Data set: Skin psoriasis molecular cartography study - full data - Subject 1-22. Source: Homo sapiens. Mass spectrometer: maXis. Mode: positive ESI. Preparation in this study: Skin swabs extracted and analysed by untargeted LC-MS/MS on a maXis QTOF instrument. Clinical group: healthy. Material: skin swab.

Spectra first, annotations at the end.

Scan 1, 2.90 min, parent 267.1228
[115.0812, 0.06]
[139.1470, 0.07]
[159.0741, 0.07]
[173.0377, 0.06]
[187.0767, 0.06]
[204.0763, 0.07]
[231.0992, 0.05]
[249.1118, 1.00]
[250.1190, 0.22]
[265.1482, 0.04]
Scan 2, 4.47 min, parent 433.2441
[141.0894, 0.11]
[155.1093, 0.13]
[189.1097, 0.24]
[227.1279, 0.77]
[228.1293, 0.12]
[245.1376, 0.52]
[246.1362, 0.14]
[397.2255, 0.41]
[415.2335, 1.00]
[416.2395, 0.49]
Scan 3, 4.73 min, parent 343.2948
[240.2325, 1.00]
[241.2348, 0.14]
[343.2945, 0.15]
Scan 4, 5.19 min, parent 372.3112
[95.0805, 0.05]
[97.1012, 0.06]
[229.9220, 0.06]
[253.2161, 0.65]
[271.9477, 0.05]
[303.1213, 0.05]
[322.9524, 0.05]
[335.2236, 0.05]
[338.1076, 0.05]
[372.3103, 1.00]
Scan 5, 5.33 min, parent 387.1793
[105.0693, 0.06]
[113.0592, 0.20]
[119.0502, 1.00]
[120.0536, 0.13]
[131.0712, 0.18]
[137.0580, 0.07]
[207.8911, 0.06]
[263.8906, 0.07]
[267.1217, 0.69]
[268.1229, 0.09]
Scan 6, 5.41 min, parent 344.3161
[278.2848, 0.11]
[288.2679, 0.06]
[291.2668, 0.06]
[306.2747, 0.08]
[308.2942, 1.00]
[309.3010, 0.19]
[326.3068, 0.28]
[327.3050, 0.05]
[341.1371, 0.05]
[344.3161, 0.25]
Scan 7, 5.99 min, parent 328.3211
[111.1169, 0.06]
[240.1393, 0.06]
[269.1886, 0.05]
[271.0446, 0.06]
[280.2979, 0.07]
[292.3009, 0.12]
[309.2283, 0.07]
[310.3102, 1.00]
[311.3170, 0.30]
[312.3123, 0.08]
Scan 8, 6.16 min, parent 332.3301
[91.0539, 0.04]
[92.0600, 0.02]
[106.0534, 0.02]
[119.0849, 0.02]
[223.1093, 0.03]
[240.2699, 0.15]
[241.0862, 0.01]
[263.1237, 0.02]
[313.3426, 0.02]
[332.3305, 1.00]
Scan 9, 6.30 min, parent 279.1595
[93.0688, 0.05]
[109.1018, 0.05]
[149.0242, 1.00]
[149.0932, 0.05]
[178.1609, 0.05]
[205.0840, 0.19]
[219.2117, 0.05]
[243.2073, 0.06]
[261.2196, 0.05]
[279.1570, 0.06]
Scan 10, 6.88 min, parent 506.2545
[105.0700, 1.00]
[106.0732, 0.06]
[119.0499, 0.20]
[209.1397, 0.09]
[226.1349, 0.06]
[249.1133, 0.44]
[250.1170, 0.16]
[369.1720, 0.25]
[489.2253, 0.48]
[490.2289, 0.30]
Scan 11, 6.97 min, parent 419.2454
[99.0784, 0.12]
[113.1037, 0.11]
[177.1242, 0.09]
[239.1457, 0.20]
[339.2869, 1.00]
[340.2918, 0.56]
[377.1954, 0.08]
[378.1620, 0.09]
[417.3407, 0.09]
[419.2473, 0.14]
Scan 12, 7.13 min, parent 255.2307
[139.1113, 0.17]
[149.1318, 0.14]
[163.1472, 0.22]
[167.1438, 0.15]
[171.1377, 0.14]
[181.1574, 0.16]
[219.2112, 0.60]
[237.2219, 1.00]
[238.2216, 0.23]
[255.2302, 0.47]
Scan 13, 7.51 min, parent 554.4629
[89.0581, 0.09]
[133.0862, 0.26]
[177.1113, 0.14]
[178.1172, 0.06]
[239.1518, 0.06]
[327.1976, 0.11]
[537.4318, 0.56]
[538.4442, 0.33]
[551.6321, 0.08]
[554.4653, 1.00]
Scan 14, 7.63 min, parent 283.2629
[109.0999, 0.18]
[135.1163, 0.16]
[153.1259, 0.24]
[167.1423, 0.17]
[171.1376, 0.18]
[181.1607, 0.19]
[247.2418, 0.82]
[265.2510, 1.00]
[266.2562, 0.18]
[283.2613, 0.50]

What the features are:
1 (267.1228): C14H19O5+; most likely C14H18O5 as [M+H]+. No structure assigned. (p = 0.95)
2 (433.2441): Fragments: 415.2335 C21H35O8+, 245.1376 C12H21O5+, 227.1279 C12H19O4+. Best ion formula, uncertain: C21H37O9+.
3 (343.2948): The ion is C19H39N2O3+. Class: Carboxylic acids and derivatives. (p = 1.00)
4 (372.3112): The ion is C21H42NO4+.
5 (387.1793): C22H27O6+; most likely C22H26O6 as [M+H]+. No structure assigned. Class: Benzene and substituted derivatives.
Possible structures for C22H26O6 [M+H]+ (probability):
  Cc1ccc(C2OC3COC(c4ccc(C)cc4)OC3C(C(O)CO)O2)cc1: 25%
  Cc1ccc(C2OCC(C(O)C(O)C3COC(c4ccc(C)cc4)O3)O2)cc1: 15%
  not listed: 60%
6 (344.3161): Assigned ions: 326.3068 C20H40NO2+, 308.2942 C20H38NO+, 278.2848 C19H36N+. C20H42NO3+; most likely C20H41NO3 as [M+H]+. No structure assigned. (p = 0.94)
7 (328.3211): The ion is C20H42NO2+.
Possible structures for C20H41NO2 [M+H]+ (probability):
  N,N-Dimethylsphingosine, CCCCCCCCCCCCCC=CC(O)C(CO)N(C)C: 14%
  2-(methylamino)nonadec-4-ene-1,3-diol, CCCCCCCCCCCCCCC=CC(O)C(CO)NC: 5%
  not listed: 81%
8 (332.3301): Benzyl-dimethyl-tetradecylammonium, CCCCCCCCCCCCCC[N+](C)(C)Cc1ccccc1 or a close isomer (C23H42N, [M]+). Class: Benzene and substituted derivatives.
Possible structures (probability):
  Benzyl-dimethyl-tetradecylammonium, CCCCCCCCCCCCCC[N+](C)(C)Cc1ccccc1 as [M]+: 43%
  Piptamine(antibiotic), CCCCCCCCCCCCCCCN(C)Cc1ccccc1 as [M+H]+: 3%
  not listed: 54%
9 (279.1595): C16H23O4+; most likely C16H22O4 as [M+H]+. No structure assigned. Class: Benzene and substituted derivatives.
Possible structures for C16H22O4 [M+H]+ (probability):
  Dibutyl phthalate, CCCCOC(=O)c1ccccc1C(=O)OCCCC: 25%
  Diisobutyl phthalate, CC(C)COC(=O)c1ccccc1C(=O)OCC(C)C: 5%
  Butyl isobutyl phthalate, CCCCOC(=O)c1ccccc1C(=O)OCC(C)C: 5%
  Octyl hydrogen phthalate, CCCCCCCCOC(=O)c1ccccc1C(=O)O: 4%
  not listed: 61%
10 (506.2545): The ion is C30H36NO6+.
11 (419.2454): C19H40NaO6S+; most likely C19H40O6S as [M+Na]+. No structure assigned.
Possible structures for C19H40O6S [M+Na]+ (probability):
  2-(2-pentadecoxyethoxy)ethyl hydrogen sulfate, CCCCCCCCCCCCCCCOCCOCCOS(=O)(=O)O: 19%
  1,3-bis(2-ethylhexoxy)propan-2-yl hydrogen sulfate, CCCCC(CC)COCC(COCC(CC)CCCC)OS(=O)(=O)O: 7%
  [(2R)-3-hexadecoxy-2-hydroxypropyl] hydrogen sulfate, CCCCCCCCCCCCCCCCOCC(O)COS(=O)(=O)O: 6%
  1,3-bis(6-methylheptoxy)propan-2-yl hydrogen sulfate, CC(C)CCCCCOCC(COCCCCCC(C)C)OS(=O)(=O)O: 5%
  not listed: 63%
12 (255.2307): The ion is C16H31O2+.
13 (554.4629): The ion is C29H64NO8+. This ion alone may not settle the call.
14 (283.2629): The ion is C18H35O2+.
